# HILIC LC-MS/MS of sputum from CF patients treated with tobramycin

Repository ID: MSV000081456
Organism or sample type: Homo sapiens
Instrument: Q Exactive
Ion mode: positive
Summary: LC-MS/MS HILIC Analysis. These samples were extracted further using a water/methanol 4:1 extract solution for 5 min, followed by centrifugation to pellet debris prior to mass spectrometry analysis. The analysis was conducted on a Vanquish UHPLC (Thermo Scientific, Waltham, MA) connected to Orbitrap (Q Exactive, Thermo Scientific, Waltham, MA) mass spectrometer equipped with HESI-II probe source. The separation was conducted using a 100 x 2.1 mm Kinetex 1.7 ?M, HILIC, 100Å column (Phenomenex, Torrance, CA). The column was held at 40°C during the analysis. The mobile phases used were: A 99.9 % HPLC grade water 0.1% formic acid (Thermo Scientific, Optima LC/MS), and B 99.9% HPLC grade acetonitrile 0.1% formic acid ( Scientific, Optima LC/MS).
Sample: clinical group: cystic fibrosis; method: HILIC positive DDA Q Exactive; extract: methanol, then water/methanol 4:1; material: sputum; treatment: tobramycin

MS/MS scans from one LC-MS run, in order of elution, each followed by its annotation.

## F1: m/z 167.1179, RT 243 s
98.0600 19 = C5H8NO+
121.0841 29
122.0962 10 = C8H12N+
125.1073 63 = C7H13N2+
126.1277 15
132.0805 10 = C9H10N+
138.1152 9
139.1230 39 = C8H15N2+
149.1076 11 = C9H13N2+
150.0916 35 = C9H12NO+
167.1179 999 = precursor
Result: C9H15N2O+; most likely C9H14N2O as [M+H]+. No structure assigned.

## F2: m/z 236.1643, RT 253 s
110.0716 27
122.0964 42 = C8H12N+
124.8594 24
162.1275 31 = C11H16N+
164.1071 33 = C10H14NO+
166.0616 26
209.1402 21 = C12H19NO2+•
219.1736 29
236.1644 999 = precursor
Result: The ion is C14H22NO2+.

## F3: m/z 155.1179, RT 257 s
84.0811 13 = C5H10N+
85.0761 219 = C4H9N2+
95.0602 15 = C5H7N2+
96.0638 65
97.9805 13
111.0915 19 = C6H11N2+
112.0872 15
113.1073 63 = C6H13N2+
143.9241 12
155.1178 999 = precursor
Result: C8H15N2O+; most likely C8H14N2O as [M+H]+. No structure assigned.

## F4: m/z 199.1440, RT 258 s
86.0965 999 = C5H12N+
87.0999 48
100.0755 61 = C5H10NO+
123.0804 47 = C8H11O+
140.0706 55 = C7H10NO2+
182.1174 793 = C10H16NO2+
199.1437 246 = precursor
Result: The ion is C10H19N2O2+.

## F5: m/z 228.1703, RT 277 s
89.9343 47
127.0865 338 = C6H11N2O+
169.0976 106 = C8H13N2O2+
183.1496 213 = C10H19N2O+
211.1443 999 = C11H19N2O2+
212.1479 95
228.1697 770 = precursor
Result: C11H22N3O2+; most likely C11H21N3O2 as [M+H]+. No structure assigned.
Structure candidates for C11H21N3O2 [M+H]+, most likely first: 3-(4-aminobutyl)-6-propan-2-ylpiperazine-2,5-dione, CC(C)C1NC(=O)C(CCCCN)NC1=O (in silico) 0.18; not listed 0.82

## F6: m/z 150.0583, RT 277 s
87.0262 106 = C4H7S+
102.0549 281 = C4H8NO2+
104.0528 999 = C4H10NS+
105.0566 80
133.0317 755 = C5H9O2S+
134.0353 77
150.0582 151 = precursor
Result: The ion is C5H12NO2S+. Class: Carboxylic acids and derivatives.

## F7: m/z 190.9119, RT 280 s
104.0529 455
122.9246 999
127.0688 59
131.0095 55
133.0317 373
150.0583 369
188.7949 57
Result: No annotation.

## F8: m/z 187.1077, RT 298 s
77.1020 20
88.0216 106
97.0760 27 = C5H9N2+
98.0965 26 = C6H12N+
100.1119 87 = C6H14N+
141.1025 109 = C7H13N2O+
143.0823 19 = C6H11N2O2+
143.1541 26
145.0608 21 = C5H9N2O3+
169.0973 32 = C8H13N2O2+
180.9294 18
187.1077 999 = precursor
Result: The ion is C8H15N2O3+.

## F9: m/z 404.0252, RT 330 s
82.0859 59
97.0284 92 = C5H5O2+
113.0344 999 = C4H5N2O2+
148.0390 65 = C8H6NO2+
163.0497 83 = C8H7N2O2+
176.9948 942 = C5H6O5P+
182.9576 52
221.7867 54
274.9703 215 = C7H4N2O8P+
280.0743 61
289.0215 921
290.0230 87
307.0325 88 = C9H12N2O8P+
386.9987 974 = C9H13N2O11P2+
Result: C9H16N3O11P2+; most likely C9H12N2O11P2 as [M+NH4]+. No structure assigned.
Structure candidates for C9H12N2O11P2 [M+NH4]+, most likely first: O=c1ccn(C2OC(COP(=O)(O)O)C3OP(=O)(O)OC32)c(=O)[nH]1 0.33; O=c1ccn(C2OC(COP(=O)(O)OP(=O)(O)O)=CC2O)c(=O)[nH]1 0.06; not listed 0.61

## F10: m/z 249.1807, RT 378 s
84.0809 999 = C5H10N+
85.0844 87
86.0965 434 = C5H12N+
95.0492 249 = C6H7O+
103.1227 111 = C5H15N2+
112.0759 68 = C6H10NO+
178.1224 233 = C11H16NO+
195.1497 120 = C11H19N2O+
196.1335 180 = C11H18NO2+
196.1529 60
213.1601 173 = C11H21N2O2+
214.1440 108 = C11H20NO3+
231.1703 99 = C11H23N2O3+
249.1811 204 = precursor
Result: The ion is C11H25N2O4+.

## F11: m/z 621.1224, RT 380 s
81.0336 190 = C5H5O+
112.0505 304 = C4H6N3O+
136.0618 999 = C5H6N5+
137.0652 56
192.0769 207
216.0884 54
290.0536 76
332.0749 174
Result: The ion is C19H27N8O12P2+. Class: Pyrimidine nucleotides.

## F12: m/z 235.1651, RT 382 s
84.0808 144 = C5H10N+
86.0963 150 = C5H12N+
95.0489 59 = C6H7O+
103.1227 58 = C5H15N2+
112.0755 56 = C6H10NO+
126.0912 54 = C7H12NO+
130.0860 48 = C6H12NO2+
143.1180 48 = C7H15N2O+
164.1075 50 = C10H14NO+
165.1023 137 = C9H13N2O+
182.1174 799 = C10H16NO2+
183.1212 137
199.1439 745 = C10H19N2O2+
200.1279 999 = C10H18NO3+
201.1312 235
217.1549 323 = C10H21N2O3+
218.1384 175 = C10H20NO4+
235.1653 765 = precursor
Result: C10H23N2O4+; most likely C10H22N2O4 as [M+H]+. No structure assigned.

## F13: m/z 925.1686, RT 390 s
81.0337 355 = C5H5O+
109.0548 46
112.0506 265 = C4H6N3O+
136.0617 999 = C5H6N5+
161.0595 115
216.0878 384
277.0654 45
308.6649 47
332.0763 73
346.9620 60
357.8371 57
363.6960 51
466.7030 52
Result: The ion is C29H40N10O19P3+. Class: Pyrimidine nucleotides.

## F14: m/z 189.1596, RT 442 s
84.0808 894 = C5H10N+
130.0862 999 = C6H12NO2+
131.0893 74
189.1594 520 = precursor
Result: The ion is C9H21N2O2+. Class: Carboxylic acids and derivatives.

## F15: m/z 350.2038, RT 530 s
79.0304 41
81.0338 51 = C5H5O+
85.9491 45
98.0600 258 = C5H8NO+
127.0864 333 = C6H11N2O+
128.0703 72 = C6H10NO2+
145.0972 999 = C6H13N2O2+
146.1001 51
186.1148 49
189.0860 49 = C7H13N2O4+
206.1134 69 = C7H16N3O4+
Result: C13H28N5O6+; most likely C13H27N5O6 as [M+H]+. No structure assigned. Class: Organooxygen compounds.
Structure candidates for C13H27N5O6 [M+H]+, most likely first: NCC1OC(OC2C(N)CC(N)C(O)C2OC(N)=O)C(N)CC1O 0.21; NCC1OC(OC2C(N)CC(N)C(OC(N)=O)C2O)C(N)CC1O (in silico) 0.09; NCC1OC(OC2C(N)CC(NC(N)=O)C(O)C2O)C(N)CC1O (in silico) 0.04; not listed 0.66

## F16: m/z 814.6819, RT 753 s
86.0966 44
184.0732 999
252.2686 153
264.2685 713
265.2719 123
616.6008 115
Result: No annotation.

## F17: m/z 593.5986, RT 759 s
79.9974 40
189.9007 42
255.8737 47
264.2688 453 = C18H34N+
282.2786 78 = C18H36NO+
309.3260 346 = C20H41N2+
310.3093 999 = C20H40NO+
311.3128 197
327.3369 246 = C20H43N2O+
593.5999 45 = precursor
Result: C38H77N2O2+; most likely C38H76N2O2 as [M+H]+. No structure assigned.
Structure candidates for C38H76N2O2 [M+H]+, most likely first: CCCCCCCCCCCCCCCCCC(=O)NCCNC(=O)CCCCCCCCCCCCCCCCC 0.43; N-(2-aminoethyl)-N-octadecanoyloctadecanamide, CCCCCCCCCCCCCCCCCC(=O)N(CCN)C(=O)CCCCCCCCCCCCCCCCC 0.12; not listed 0.45

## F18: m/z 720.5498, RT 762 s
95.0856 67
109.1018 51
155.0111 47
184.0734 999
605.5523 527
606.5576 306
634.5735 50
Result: No annotation.

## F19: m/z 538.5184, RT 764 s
252.2673 93
264.2685 999 = C18H34N+
265.2716 224
282.2770 138
Result: C34H68NO3+; most likely C34H67NO3 as [M+H]+. No structure assigned. Class: Sphingolipids.
